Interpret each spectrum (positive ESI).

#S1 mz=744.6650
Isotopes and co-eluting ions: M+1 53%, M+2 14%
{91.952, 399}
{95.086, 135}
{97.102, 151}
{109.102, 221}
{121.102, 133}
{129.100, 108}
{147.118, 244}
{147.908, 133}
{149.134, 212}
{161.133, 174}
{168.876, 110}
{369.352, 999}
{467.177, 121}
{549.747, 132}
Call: Level 3: CE 24:5 | C51H82O2 | [M+NH4]+. tR 21.7 min. CE 27.5.
Peaks: 95.086 C7H11+; 97.102 C7H13+; 109.102 C8H13+; 121.102 C9H13+; 147.118 C11H15+; 149.134 C11H17+; 161.133 C12H17+; 369.352 C27H45+

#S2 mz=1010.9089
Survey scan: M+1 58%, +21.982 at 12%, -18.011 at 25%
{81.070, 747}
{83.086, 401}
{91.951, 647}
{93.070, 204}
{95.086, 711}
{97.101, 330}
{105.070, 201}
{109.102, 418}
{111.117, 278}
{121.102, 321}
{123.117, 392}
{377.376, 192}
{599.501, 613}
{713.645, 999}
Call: [M+NH4]+ of TG 62:5, C65H116O6 (rule-based lipid annotation). Only the total of carbons and double bonds is known. tR 21.7 min. CE 27.5.
Peaks: 81.070 C6H9+; 83.086 C6H11+; 93.070 C7H9+; 95.086 C7H11+; 97.101 C7H13+; 105.070 C8H9+; 109.102 C8H13+; 111.117 C8H15+; 121.102 C9H13+; 123.117 C9H15+; 599.501 C39H67O4+; 713.645 C47H85O4+

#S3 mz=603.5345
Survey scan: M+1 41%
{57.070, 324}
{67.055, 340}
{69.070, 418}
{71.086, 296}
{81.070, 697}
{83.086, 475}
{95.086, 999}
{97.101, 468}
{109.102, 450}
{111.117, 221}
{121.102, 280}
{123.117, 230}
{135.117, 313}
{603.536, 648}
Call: Likely formula C39H72O5 ([M+H-H2O]+, ion C39H71O4+). tR 21.7 min. CE 27.5.
Peaks: 57.070 C4H9+; 67.055 C5H7+; 69.070 C5H9+; 71.086 C5H11+; 81.070 C6H9+; 83.086 C6H11+; 95.086 C7H11+; 97.101 C7H13+; 109.102 C8H13+; 111.117 C8H15+; 121.102 C9H13+; 123.117 C9H15+; 135.117 C10H15+; 603.536 C39H71O4+ (precursor)

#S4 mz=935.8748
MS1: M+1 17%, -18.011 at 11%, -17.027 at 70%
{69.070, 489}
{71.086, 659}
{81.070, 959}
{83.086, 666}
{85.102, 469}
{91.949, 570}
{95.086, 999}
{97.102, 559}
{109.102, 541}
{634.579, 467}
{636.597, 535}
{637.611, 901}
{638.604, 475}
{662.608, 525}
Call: Ion formula C58H115N2O6+; adduct and structure open. This ion alone may not settle the call. tR 21.8 min. CE 27.5.
Peaks: 69.070 C5H9+; 71.086 C5H11+; 81.070 C6H9+; 83.086 C6H11+; 85.102 C6H13+; 95.086 C7H11+; 97.102 C7H13+; 109.102 C8H13+; 634.579 C40H76NO4+; 636.597 C40H78NO4+; 637.611 C41H81O4+; 662.608 C42H80NO4+

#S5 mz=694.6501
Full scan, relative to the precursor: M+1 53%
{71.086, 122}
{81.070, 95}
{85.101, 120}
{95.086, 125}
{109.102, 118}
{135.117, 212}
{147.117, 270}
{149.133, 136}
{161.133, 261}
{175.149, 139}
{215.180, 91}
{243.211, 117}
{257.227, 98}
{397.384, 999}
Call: Likely formula C47H80O2 ([M+NH4]+, ion C47H84NO2+). tR 21.8 min. CE 27.5.
Peaks: 71.086 C5H11+; 81.070 C6H9+; 85.101 C6H13+; 95.086 C7H11+; 109.102 C8H13+; 135.117 C10H15+; 147.117 C11H15+; 149.133 C11H17+; 161.133 C12H17+; 175.149 C13H19+; 215.180 C16H23+; 243.211 C18H27+; 257.227 C19H29+; 397.384 C29H49+
Possible structures for C47H80O2 [M+NH4]+ (probability): CCCCCCCCC=CCC=CCCCCC(=O)OC1CCC2(C)C(=CCC3C2CCC2(C)C(C(C)CCC(CC)C(C)C)CCC32)C1 (in silico): 0.09; CCCCCCCCCC=CC=CCCCCCC(=O)OC1CCC2(C)C(=CCC3C2CCC2(C)C(C(C)CCC(C)C(C)C)CCC32)C1: 0.04; something else: 0.87

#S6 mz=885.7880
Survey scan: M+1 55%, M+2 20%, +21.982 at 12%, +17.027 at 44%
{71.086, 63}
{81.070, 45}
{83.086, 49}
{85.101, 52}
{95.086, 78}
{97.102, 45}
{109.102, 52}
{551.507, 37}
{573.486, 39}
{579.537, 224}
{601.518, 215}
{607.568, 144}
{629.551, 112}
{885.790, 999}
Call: Likely formula C55H106O6 ([M+Na]+, ion C55H106NaO6+). tR 21.7 min. CE 27.5.
Peaks: 71.086 C5H11+; 81.070 C6H9+; 83.086 C6H11+; 85.101 C6H13+; 95.086 C7H11+; 97.102 C7H13+; 109.102 C8H13+; 573.486 C35H66NaO4+; 601.518 C37H70NaO4+; 629.551 C39H74NaO4+; 885.790 C55H106NaO6+ (precursor)

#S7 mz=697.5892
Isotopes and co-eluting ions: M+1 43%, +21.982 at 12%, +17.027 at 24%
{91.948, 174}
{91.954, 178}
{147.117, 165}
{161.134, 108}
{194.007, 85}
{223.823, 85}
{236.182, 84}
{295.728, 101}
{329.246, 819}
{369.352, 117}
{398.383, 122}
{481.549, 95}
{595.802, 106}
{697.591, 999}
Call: [M+Na]+ of CE 20:3, C47H78O2. tR 21.7 min. CE 27.5.
Peaks: 147.117 C11H15+; 161.134 C12H17+; 697.591 C47H78NaO2+ (precursor)

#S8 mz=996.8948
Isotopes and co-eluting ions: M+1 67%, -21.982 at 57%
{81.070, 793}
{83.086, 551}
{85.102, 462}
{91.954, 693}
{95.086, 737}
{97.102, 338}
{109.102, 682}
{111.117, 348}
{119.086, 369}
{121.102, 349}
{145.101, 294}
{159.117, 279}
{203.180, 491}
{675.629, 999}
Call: Likely formula C64H114O6 ([M+NH4]+, ion C64H118NO6+). tR 21.8 min. CE 27.5.
Peaks: 81.070 C6H9+; 83.086 C6H11+; 85.102 C6H13+; 95.086 C7H11+; 97.102 C7H13+; 109.102 C8H13+; 111.117 C8H15+; 119.086 C9H11+; 121.102 C9H13+; 145.101 C11H13+; 159.117 C12H15+; 203.180 C15H23+; 675.629 C44H83O4+

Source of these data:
Species: Mus musculus
Instrument: Thermo Q Exactive Orbitrap
Sample metadata: medium: control diet; treatment: vehicle; material: blood plasma; chromatography: Reversed phase; Thermo Acclaim C30 (150 x 2.1mm,3um); diet: ctrl; sample source: Plasma
Project: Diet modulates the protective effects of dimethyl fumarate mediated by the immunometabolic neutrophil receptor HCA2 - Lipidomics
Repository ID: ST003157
